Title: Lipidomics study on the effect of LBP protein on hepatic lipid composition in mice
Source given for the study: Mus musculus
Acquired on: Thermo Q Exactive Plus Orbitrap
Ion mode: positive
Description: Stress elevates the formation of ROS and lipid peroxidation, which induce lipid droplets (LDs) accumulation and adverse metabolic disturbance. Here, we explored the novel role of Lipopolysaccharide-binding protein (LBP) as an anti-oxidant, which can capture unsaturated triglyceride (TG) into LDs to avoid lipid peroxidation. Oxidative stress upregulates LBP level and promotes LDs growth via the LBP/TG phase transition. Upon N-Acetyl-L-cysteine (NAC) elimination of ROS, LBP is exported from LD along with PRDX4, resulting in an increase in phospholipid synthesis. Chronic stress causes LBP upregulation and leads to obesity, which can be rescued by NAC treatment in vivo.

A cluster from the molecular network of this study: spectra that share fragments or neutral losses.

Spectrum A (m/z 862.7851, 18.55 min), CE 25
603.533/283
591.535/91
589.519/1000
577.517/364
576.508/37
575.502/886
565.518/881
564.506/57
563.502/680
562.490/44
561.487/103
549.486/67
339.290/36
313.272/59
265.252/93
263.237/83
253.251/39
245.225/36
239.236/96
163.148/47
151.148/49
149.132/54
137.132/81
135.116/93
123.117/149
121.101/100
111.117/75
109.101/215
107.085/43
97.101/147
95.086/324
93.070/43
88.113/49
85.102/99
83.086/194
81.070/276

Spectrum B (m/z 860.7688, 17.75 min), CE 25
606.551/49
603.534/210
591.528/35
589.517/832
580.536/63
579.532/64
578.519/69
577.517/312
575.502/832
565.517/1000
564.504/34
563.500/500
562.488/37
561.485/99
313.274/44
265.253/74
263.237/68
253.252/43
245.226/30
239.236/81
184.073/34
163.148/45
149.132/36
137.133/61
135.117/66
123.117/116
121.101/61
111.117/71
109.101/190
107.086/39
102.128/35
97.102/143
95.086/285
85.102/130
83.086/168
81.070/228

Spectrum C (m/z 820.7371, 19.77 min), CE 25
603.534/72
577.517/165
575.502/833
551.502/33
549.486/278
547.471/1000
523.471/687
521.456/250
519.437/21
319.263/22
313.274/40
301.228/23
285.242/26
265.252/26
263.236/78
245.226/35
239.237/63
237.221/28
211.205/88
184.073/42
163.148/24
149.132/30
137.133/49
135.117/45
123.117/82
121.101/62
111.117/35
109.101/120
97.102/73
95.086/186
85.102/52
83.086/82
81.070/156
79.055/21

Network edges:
A vs B: delta m/z 2.016, +H2
A vs C: delta m/z 42.048, +C3H6

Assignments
A: Level 3: TG 51:2 | C54H100O6 | [M+NH4]+.
B: Lipid: TG 51:3 (C54H98O6, [M+NH4]+).
C: Lipid: TG 48:2 (C51H94O6, [M+NH4]+). Only the total of carbons and double bonds is known.
